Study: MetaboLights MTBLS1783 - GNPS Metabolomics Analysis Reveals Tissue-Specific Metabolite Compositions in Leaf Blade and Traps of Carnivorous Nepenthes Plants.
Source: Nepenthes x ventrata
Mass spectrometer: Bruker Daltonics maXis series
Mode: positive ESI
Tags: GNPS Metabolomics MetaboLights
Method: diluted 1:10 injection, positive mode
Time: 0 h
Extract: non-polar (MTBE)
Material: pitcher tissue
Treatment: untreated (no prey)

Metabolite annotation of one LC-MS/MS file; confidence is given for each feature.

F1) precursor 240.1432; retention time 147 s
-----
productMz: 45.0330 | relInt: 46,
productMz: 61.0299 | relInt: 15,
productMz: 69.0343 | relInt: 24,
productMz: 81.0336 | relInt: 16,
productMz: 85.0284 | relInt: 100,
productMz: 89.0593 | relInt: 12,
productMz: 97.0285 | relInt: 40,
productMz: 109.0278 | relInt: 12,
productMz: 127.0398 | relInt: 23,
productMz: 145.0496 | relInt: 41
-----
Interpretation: Ion C9H22NO6+, likely [M+NH4]+ of C9H18O6; structure open. Class: Organooxygen compounds.
Peaks: 145.0496 C6H9O4+ (loss of C3H13NO2); 109.0278 C6H5O2+ (loss of C3H17NO4); 97.0285 C5H5O2+ (loss of C4H17NO4); 89.0593 C4H9O2+ (loss of C5H13NO4); 85.0284 C4H5O2+ (loss of C5H17NO4); 81.0336 C5H5O+ (loss of C4H17NO5); 69.0343 C4H5O+ (loss of C5H17NO5); 45.0330 C2H5O+ (loss of C7H17NO5)
Ranked candidates for C9H18O6 [M+NH4]+: 2-(hydroxymethyl)-6-propan-2-yloxyoxane-3,4,5-triol, CC(C)OC1OC(CO)C(O)C(O)C1O (0.33); 2-(hydroxymethyl)-6-propoxyoxane-3,4,5-triol, CCCOC1OC(CO)C(O)C(O)C1O (0.22); other (0.45)

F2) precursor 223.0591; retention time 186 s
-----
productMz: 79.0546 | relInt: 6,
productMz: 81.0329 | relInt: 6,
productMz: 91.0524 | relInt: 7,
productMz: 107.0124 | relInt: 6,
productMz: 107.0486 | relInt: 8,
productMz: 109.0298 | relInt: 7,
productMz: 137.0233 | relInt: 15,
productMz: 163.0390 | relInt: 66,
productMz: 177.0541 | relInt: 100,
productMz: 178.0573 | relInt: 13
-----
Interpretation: Ion C11H11O5+, likely [M+H]+ of C11H10O5; structure open.
Peaks: 177.0541 C10H9O3+ (loss of CH2O2); 163.0390 C9H7O3+ (loss of C2H4O2); 137.0233 C7H5O3+ (loss of C4H6O2); 107.0486 C7H7O+ (loss of C4H4O4); 81.0329 C5H5O+ (loss of C6H6O4); 79.0546 C6H7+ (loss of C5H4O5)

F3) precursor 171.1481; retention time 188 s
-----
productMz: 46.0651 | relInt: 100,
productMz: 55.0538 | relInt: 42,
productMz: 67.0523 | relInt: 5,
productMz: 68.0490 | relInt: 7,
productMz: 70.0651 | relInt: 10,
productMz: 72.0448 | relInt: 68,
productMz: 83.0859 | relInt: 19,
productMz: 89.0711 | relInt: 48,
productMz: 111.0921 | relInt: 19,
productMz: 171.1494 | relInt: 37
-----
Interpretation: [M+H]+ of C9H18N2O: 3-Cyclohexyl-1,1-dimethylurea, CN(C)C(=O)NC1CCCCC1, or an isomer much like it. Class: Organic carbonic acids and derivatives.
Peaks: 171.1494 precursor; 111.0921 C6H11N2+ (loss of C3H8O); 89.0711 C3H9N2O+ (loss of C6H10); 83.0859 C6H11+ (loss of C3H8N2O); 72.0448 C3H6NO+ (loss of C6H13N); 70.0651 C4H8N+ (loss of C5H11NO); 68.0490 C4H6N+ (loss of C5H13NO); 55.0538 C4H7+ (loss of C5H12N2O); 46.0651 C2H8N+ (loss of C7H11NO)
Ranked candidates for C9H18N2O [M+H]+: 3-Cyclohexyl-1,1-dimethylurea, CN(C)C(=O)NC1CCCCC1 (0.45); other (0.55)

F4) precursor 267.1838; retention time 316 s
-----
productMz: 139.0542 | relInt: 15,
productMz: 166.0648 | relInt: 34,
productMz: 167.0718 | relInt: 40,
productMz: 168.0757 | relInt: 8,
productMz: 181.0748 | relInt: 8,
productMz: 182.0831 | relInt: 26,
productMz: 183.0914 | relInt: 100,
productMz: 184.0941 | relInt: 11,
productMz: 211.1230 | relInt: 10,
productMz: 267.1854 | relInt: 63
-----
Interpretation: Ion C18H23N2+, likely [M+H]+ of C18H22N2; structure open.
Peaks: 267.1854 precursor; 211.1230 C14H15N2+ (loss of C4H8); 183.0914 C12H11N2+ (loss of C6H12); 182.0831 C12H10N2+•; 181.0748 C12H9N2+ (loss of C6H14); 167.0718 C12H9N+•; 166.0648 C12H8N+ (loss of C6H15N); 139.0542 C11H7+ (loss of C7H16N2)

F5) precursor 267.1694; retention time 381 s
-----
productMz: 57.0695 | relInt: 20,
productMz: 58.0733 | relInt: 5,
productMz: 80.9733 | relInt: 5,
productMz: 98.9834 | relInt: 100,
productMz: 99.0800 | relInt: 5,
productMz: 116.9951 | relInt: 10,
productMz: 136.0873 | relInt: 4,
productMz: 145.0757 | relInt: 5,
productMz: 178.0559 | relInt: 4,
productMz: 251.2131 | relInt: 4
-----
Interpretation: Ion C12H28O4P+, likely [M+H]+ of C12H27O4P; structure open. Class: Organic phosphoric acids and derivatives.
Peaks: 99.0800 C6H11O+ (loss of C6H17O3P); 98.9834 H4O4P+ (loss of C12H24); 80.9733 H2O3P+ (loss of C12H26O); 57.0695 C4H9+
Ranked candidates for C12H27O4P [M+H]+: Tributyl phosphate, CCCCOP(=O)(OCCCC)OCCCC (0.24); Triisobutyl phosphate, CC(C)COP(=O)(OCC(C)C)OCC(C)C (0.06); other (0.70)

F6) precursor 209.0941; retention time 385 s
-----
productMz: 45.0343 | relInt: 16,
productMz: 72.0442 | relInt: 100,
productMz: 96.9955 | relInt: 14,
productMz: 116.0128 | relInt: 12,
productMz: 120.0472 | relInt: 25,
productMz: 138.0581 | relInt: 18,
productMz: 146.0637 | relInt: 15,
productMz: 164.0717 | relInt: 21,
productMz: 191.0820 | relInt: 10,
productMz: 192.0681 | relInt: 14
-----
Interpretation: Ion C7H17N2O3S+, likely [M+H]+ of C7H16N2O3S; structure open.
Peaks: 192.0681 C7H14NO3S+ (loss of NH3); 146.0637 C6H12NOS+ (loss of CH5NO2); 138.0581 C4H12NO2S+ (loss of C3H5NO); 120.0472 C4H10NOS+ (loss of C3H7NO2); 96.9955 CH5O3S+ (loss of C6H12N2); 72.0442 C3H6NO+ (loss of C4H11NO2S); 45.0343 C2H5O+ (loss of C5H12N2O2S)

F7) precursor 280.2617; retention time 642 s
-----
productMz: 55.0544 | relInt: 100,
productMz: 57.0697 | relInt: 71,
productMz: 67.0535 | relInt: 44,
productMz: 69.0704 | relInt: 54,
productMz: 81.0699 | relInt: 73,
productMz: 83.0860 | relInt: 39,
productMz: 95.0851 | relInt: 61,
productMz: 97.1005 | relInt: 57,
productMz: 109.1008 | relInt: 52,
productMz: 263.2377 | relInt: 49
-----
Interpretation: Composition C18H34NO+; not identified further.
Peaks: 263.2377 C18H31O+ (loss of NH3); 109.1008 C8H13+ (loss of C10H21NO); 97.1005 C7H13+ (loss of C11H21NO); 95.0851 C7H11+ (loss of C11H23NO); 83.0860 C6H11+ (loss of C12H23NO); 81.0699 C6H9+ (loss of C12H25NO); 69.0704 C5H9+; 67.0535 C5H7+; 57.0697 C4H9+; 55.0544 C4H7+

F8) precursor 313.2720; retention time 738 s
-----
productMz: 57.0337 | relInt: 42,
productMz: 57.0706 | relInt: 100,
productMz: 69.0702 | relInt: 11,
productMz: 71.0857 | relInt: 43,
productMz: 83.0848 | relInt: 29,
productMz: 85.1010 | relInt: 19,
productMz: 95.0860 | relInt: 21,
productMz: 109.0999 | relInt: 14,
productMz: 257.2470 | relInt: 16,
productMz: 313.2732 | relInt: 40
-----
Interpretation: Composition C19H37O3+; not identified further. Class: Glycerolipids.
Peaks: 313.2732 precursor; 257.2470 C16H33O2+ (loss of C3H4O); 95.0860 C7H11+; 85.1010 C6H13+; 83.0848 C6H11+; 71.0857 C5H11+; 69.0702 C5H9+; 57.0706 C4H9+; 57.0337 C3H5O+

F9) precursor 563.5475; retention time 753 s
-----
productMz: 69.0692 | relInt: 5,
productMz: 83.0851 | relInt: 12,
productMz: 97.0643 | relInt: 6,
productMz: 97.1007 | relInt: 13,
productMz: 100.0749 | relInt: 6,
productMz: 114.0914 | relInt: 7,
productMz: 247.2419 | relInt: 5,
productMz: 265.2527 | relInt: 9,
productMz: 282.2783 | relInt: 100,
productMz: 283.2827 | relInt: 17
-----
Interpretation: Composition C36H71N2O2+; not identified further. Class: Fatty Acyls.
Peaks: 282.2783 C18H36NO+; 265.2527 C18H33O+; 247.2419 C18H31+; 114.0914 C6H12NO+; 100.0749 C5H10NO+; 97.1007 C7H13+; 97.0643 C6H9O+; 83.0851 C6H11+; 69.0692 C5H9+

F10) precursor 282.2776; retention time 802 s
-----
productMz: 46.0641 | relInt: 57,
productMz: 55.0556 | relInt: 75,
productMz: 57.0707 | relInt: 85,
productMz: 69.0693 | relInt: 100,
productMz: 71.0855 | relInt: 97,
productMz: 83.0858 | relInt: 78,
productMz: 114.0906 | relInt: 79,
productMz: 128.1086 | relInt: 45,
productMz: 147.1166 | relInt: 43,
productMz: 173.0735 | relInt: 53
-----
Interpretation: Composition C18H36NO+; not identified further.
Peaks: 147.1166 C11H15+ (loss of C7H21NO); 114.0906 C6H12NO+ (loss of C12H24); 83.0858 C6H11+ (loss of C12H25NO); 71.0855 C5H11+; 69.0693 C5H9+; 57.0707 C4H9+; 46.0641 C2H8N+

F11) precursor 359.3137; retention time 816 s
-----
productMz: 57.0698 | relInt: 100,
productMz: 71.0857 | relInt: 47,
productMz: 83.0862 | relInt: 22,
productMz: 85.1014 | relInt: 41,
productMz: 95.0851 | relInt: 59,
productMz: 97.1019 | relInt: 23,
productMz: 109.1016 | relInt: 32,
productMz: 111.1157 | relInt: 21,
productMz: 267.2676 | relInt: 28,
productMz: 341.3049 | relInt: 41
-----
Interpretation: Ion C21H43O4+, likely [M+H]+ of C21H42O4; structure open. Class: Glycerolipids.
Peaks: 341.3049 C21H41O3+ (loss of H2O); 267.2676 C18H35O+ (loss of C3H8O3); 111.1157 C8H15+; 109.1016 C8H13+; 97.1019 C7H13+; 95.0851 C7H11+; 85.1014 C6H13+; 83.0862 C6H11+; 71.0857 C5H11+; 57.0698 C4H9+

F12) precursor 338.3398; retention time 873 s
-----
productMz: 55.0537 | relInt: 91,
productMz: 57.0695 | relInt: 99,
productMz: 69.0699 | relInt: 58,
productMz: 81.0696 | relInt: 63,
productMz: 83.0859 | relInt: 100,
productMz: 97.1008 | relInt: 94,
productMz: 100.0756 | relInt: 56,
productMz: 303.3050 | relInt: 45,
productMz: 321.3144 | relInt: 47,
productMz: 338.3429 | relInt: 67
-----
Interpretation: C22H43NO, [M+H]+: FA 22:1 amide or an isomer (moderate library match). Double-bond position and branching are not determined. Class: fatty acid amide.
Peaks: 338.3429 precursor; 321.3144 C22H41O+ (loss of NH3); 303.3050 C22H39+ (loss of H2O + NH3); 100.0756 C5H10NO+; 97.1008 C7H13+; 83.0859 C6H11+; 81.0696 C6H9+; 69.0699 C5H9+; 57.0695 C4H9+; 55.0537 C4H7+

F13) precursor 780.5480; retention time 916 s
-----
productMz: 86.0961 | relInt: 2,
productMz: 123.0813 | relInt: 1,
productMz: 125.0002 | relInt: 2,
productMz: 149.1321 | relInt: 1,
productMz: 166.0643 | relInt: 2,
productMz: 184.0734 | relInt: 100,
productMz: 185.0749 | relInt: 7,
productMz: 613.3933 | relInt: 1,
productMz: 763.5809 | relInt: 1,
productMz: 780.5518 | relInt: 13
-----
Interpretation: Fragments are those of a phosphatidylcholine. Mass fits PC 36:5, C44H78NO8P, as [M+H]+. Only the total of carbons and double bonds is known.
Peaks: 780.5518 precursor; 184.0734 C5H15NO4P+

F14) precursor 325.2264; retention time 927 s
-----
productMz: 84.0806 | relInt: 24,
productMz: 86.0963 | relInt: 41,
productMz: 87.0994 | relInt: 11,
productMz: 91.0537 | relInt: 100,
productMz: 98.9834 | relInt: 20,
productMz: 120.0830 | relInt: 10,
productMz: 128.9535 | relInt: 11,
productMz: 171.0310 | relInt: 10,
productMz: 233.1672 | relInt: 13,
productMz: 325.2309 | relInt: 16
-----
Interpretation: Composition C21H29N2O+; not identified further.
Peaks: 91.0537 C7H7+; 86.0963 C5H12N+; 84.0806 C5H10N+

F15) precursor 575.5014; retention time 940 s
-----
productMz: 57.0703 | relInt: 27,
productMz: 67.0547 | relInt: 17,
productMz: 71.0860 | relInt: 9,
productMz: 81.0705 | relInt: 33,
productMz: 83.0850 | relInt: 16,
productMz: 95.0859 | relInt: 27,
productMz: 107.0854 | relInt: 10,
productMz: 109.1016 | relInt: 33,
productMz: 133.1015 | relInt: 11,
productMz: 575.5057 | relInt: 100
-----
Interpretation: Composition C37H67O4+; not identified further. Class: Glycerolipids.
Peaks: 575.5057 precursor; 133.1015 C10H13+; 109.1016 C8H13+; 107.0854 C8H11+; 95.0859 C7H11+; 83.0850 C6H11+; 81.0705 C6H9+; 71.0860 C5H11+; 67.0547 C5H7+; 57.0703 C4H9+

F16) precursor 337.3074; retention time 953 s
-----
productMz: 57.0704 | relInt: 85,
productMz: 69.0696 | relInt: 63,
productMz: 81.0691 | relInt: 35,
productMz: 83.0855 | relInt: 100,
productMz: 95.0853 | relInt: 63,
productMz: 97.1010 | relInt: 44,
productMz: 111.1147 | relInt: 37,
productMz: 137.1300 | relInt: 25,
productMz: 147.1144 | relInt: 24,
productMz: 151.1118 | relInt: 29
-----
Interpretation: Composition C22H41O2+; not identified further.
Peaks: 151.1118 C10H15O+ (loss of C12H26O); 97.1010 C7H13+; 95.0853 C7H11+; 83.0855 C6H11+; 81.0691 C6H9+; 69.0696 C5H9+; 57.0704 C4H9+

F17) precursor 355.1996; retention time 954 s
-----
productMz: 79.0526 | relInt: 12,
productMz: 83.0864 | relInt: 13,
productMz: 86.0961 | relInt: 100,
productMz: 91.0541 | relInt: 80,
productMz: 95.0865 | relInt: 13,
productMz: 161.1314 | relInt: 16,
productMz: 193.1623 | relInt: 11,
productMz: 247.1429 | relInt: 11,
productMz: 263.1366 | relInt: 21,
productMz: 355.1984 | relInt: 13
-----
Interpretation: Composition C21H27N2O3+; not identified further.
Peaks: 355.1984 precursor; 247.1429 C14H19N2O2+ (loss of C7H8O); 161.1314 C12H17+ (loss of C9H10N2O3); 91.0541 C7H7+; 86.0961 C5H12N+

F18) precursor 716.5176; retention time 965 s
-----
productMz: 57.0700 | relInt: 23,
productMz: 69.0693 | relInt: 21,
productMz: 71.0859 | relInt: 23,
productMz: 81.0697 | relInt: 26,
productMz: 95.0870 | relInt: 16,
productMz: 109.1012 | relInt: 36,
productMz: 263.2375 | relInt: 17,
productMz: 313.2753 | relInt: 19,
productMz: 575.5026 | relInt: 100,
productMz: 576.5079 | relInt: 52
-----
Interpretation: Fragments are those of a phosphatidylethanolamine. Mass fits PE 34:2, C39H74NO8P, as [M+H]+.
Peaks: 576.5079 C33H71NO4P+ (loss of C6H4O4); 575.5026 C37H67O4+ (loss of C2H8NO4P); 313.2753 C22H35N+•; 263.2375 C18H31O+; 109.1012 C8H13+; 81.0697 C6H9+; 71.0859 C5H11+; 69.0693 C5H9+; 57.0700 C4H9+

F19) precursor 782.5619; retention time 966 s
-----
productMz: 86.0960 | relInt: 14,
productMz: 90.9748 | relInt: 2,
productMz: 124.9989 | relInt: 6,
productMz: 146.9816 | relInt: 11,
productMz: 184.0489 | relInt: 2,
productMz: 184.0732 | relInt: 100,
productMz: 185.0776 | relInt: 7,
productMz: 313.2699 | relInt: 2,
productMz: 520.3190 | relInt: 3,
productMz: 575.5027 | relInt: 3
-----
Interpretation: Composition C42H82NNaO8P+; not identified further. Class: Glycerophospholipids.
Peaks: 146.9816 C2H5NaO4P+; 86.0960 C5H12N+

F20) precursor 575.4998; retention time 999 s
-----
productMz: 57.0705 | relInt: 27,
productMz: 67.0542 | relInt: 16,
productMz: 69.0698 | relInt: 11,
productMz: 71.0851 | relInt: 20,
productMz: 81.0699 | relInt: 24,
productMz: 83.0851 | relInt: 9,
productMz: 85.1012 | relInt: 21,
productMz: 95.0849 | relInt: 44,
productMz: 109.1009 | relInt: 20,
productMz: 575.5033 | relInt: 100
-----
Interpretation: Ion C37H67O4+, likely [M+H-H2O]+ of C37H68O5; structure open. Class: Glycerolipids.
Peaks: 575.5033 precursor; 109.1009 C8H13+; 95.0849 C7H11+; 85.1012 C6H13+; 83.0851 C6H11+; 81.0699 C6H9+; 71.0851 C5H11+; 69.0698 C5H9+; 67.0542 C5H7+; 57.0705 C4H9+

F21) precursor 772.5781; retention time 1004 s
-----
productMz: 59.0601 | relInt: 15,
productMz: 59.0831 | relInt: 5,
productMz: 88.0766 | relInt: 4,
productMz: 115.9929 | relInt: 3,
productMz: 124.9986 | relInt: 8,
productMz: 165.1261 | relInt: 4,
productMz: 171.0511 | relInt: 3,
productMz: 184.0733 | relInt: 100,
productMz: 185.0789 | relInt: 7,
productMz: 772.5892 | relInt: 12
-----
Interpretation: The ion is best explained as C43H83NO8P+.
Peaks: 772.5892 precursor; 184.0733 C5H15NO4P+; 165.1261 C11H17O+; 124.9986 C2H6O4P+

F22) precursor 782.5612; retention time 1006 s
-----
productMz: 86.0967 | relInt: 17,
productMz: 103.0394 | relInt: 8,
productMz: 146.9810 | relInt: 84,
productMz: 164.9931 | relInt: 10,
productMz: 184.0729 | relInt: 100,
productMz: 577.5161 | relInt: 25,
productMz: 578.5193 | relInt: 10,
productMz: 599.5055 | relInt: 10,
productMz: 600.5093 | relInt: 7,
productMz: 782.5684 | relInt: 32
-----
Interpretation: Composition C42H82NNaO8P+; not identified further. Class: Glycerophospholipids.
Peaks: 782.5684 precursor; 146.9810 C2H5NaO4P+; 103.0394 C4H7O3+; 86.0967 C5H12N+

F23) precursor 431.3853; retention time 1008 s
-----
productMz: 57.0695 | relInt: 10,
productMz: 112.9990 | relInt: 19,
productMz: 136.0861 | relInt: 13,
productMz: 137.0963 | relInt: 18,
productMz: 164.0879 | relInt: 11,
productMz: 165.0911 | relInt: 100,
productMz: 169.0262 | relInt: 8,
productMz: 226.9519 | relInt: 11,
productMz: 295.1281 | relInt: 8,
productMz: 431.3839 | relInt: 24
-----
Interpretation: Composition C29H51O2+; not identified further.
Peaks: 431.3839 precursor; 165.0911 C10H13O2+; 137.0963 C9H13O+; 57.0695 C4H9+

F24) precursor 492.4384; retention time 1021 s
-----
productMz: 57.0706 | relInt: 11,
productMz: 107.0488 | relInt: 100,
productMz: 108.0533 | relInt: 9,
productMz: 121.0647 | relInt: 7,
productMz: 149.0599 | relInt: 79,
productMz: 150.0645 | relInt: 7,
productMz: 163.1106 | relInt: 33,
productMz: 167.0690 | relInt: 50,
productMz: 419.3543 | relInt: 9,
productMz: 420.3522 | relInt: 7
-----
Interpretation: Composition C31H58NO3+; not identified further. This ion alone may not settle the call.
Peaks: 163.1106 C11H15O+; 149.0599 C9H9O2+; 121.0647 C8H9O+; 107.0488 C7H7O+; 57.0706 C4H9+

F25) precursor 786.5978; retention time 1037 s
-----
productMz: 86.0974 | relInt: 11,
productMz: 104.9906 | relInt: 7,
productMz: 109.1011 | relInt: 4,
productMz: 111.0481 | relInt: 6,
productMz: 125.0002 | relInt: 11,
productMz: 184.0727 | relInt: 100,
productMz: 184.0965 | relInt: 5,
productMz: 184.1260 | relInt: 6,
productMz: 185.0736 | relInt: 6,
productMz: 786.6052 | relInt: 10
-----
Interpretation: Lipid: PC 36:2 (C44H84NO8P, [M+H]+).
Peaks: 786.6052 precursor; 184.0965 C9H14NO3+; 184.0727 C5H15NO4P+; 125.0002 C2H6O4P+; 109.1011 C8H13+

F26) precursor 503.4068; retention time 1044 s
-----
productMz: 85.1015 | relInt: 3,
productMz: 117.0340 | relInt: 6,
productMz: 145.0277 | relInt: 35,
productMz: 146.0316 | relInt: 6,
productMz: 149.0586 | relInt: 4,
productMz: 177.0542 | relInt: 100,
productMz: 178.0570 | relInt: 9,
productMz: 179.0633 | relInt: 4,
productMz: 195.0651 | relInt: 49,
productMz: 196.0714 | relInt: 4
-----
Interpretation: Composition C32H55O4+; not identified further. Class: Cinnamic acids and derivatives.
Peaks: 195.0651 C10H11O4+; 177.0542 C10H9O3+; 145.0277 C9H5O2+; 117.0340 C8H5O+

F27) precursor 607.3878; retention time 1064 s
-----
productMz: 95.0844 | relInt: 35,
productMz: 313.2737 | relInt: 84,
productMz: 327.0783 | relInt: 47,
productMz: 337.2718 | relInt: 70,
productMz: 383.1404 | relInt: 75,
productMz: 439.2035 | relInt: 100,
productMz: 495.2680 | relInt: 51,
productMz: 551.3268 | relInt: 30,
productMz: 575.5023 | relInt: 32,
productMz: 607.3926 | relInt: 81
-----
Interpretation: Ion C38H56O4P+, likely [M+H]+ of C38H55O4P; structure open. Class: Organic phosphoric acids and derivatives.
Peaks: 607.3926 precursor; 551.3268 C34H48O4P+ (loss of C4H8); 439.2035 C26H32O4P+ (loss of C12H24); 383.1404 C22H24O4P+; 327.0783 C18H16O4P+; 95.0844 C7H11+
Ranked candidates for C38H55O4P [M+H]+: CC(C)(C)c1ccc(OP(=O)(Oc2ccc(C(C)(C)C)cc2C(C)(C)C)Oc2ccc(C(C)(C)C)cc2C(C)(C)C)cc1 (in silico) (0.12); (2-tert-butylphenyl) bis(2,4-ditert-butylphenyl) phosphate, CC(C)(C)c1ccc(OP(=O)(Oc2ccccc2C(C)(C)C)Oc2ccc(C(C)(C)C)cc2C(C)(C)C)c(C(C)(C)C)c1 (0.03); other (0.85)

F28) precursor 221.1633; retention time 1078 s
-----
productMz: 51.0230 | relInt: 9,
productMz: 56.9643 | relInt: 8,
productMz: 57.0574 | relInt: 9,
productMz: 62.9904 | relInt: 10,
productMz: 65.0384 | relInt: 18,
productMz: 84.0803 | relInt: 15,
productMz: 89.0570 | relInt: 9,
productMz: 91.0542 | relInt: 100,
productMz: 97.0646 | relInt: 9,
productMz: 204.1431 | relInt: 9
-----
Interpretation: Composition C13H21N2O+; not identified further.
Peaks: 97.0646 C6H9O+ (loss of C7H12N2); 91.0542 C7H7+ (loss of C6H14N2O); 84.0803 C5H10N+ (loss of C8H11NO); 65.0384 C5H5+ (loss of C8H16N2O); 51.0230 C4H3+ (loss of C9H18N2O)

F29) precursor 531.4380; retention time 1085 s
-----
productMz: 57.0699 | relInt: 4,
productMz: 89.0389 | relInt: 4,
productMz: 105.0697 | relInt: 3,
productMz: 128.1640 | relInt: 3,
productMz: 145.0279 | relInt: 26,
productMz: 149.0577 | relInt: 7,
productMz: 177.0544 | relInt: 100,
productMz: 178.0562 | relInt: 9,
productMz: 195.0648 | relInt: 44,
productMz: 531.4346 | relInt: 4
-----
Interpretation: Composition C34H59O4+; not identified further. Class: Cinnamic acids and derivatives.
Peaks: 531.4346 precursor; 195.0648 C10H11O4+; 177.0544 C10H9O3+; 145.0279 C9H5O2+

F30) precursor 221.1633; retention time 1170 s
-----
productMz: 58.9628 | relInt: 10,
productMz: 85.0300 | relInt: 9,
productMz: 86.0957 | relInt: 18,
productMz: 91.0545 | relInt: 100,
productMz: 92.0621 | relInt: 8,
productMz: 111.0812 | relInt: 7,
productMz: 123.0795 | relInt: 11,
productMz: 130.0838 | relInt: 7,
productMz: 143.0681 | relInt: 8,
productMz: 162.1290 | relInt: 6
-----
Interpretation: Ion C13H21N2O+, likely [M+H]+ of C13H20N2O; structure open. Class: Benzene and substituted derivatives.
Peaks: 123.0795 C8H11O+ (loss of C5H10N2); 111.0812 C7H11O+ (loss of C6H10N2); 91.0545 C7H7+ (loss of C6H14N2O); 86.0957 C5H12N+ (loss of C8H9NO)
Ranked candidates for C13H20N2O [M+H]+: N-(5-aminopentyl)-2-phenylacetamide, NCCCCCNC(=O)Cc1ccccc1 (in silico) (0.22); other (0.78)

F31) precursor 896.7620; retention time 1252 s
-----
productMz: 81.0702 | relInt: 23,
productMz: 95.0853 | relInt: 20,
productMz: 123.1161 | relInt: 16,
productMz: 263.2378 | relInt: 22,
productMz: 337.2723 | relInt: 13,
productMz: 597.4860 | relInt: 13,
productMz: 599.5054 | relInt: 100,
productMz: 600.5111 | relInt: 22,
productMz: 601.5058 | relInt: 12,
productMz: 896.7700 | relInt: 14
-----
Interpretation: triacylglycerol; TG 54:6; C57H98O6; [M+NH4]+.
Peaks: 896.7700 precursor; 601.5058 C38H67NO4+•; 597.4860 C39H65O4+; 337.2723 C21H37O3+; 123.1161 C9H15+; 95.0853 C7H11+; 81.0702 C6H9+

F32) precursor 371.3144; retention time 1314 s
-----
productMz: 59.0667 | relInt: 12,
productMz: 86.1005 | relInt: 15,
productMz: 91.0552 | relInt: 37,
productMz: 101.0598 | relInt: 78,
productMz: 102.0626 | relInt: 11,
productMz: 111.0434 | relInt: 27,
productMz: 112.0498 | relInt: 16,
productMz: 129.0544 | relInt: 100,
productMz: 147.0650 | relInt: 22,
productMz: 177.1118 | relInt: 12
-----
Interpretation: Composition C22H43O4+; not identified further.
Peaks: 147.0650 C6H11O4+; 129.0544 C6H9O3+; 111.0434 C6H7O2+; 101.0598 C5H9O2+

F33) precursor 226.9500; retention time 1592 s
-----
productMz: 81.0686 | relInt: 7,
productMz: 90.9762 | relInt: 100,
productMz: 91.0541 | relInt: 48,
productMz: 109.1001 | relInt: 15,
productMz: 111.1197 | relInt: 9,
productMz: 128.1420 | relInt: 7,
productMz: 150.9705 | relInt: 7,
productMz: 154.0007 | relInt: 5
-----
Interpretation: No annotation.

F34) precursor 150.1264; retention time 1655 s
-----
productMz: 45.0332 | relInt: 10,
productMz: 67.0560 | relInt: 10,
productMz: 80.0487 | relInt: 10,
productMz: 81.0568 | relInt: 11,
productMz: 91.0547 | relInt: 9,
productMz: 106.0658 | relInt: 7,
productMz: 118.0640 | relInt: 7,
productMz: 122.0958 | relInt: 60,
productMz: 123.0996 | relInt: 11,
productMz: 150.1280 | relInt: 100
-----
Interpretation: Composition C10H16N+; not identified further.
Peaks: 150.1280 precursor; 122.0958 C8H12N+ (loss of C2H4); 106.0658 C7H8N+ (loss of C3H8); 91.0547 C7H7+ (loss of C3H9N); 80.0487 C5H6N+ (loss of C5H10)

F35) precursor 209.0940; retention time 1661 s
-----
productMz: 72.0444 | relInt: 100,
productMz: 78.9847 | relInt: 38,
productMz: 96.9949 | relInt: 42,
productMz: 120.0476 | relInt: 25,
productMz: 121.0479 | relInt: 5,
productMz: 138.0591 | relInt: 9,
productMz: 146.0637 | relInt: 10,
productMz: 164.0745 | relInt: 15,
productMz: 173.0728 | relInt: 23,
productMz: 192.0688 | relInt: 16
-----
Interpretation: Ion C7H17N2O3S+, likely [M+H]+ of C7H16N2O3S; structure open.
Peaks: 192.0688 C7H14NO3S+ (loss of NH3); 164.0745 C6H14NO2S+ (loss of CH3NO); 146.0637 C6H12NOS+ (loss of CH5NO2); 138.0591 C4H12NO2S+ (loss of C3H5NO); 120.0476 C4H10NOS+ (loss of C3H7NO2); 96.9949 CH5O3S+ (loss of C6H12N2); 78.9847 CH3O2S+ (loss of C6H14N2O); 72.0444 C3H6NO+ (loss of C4H11NO2S)
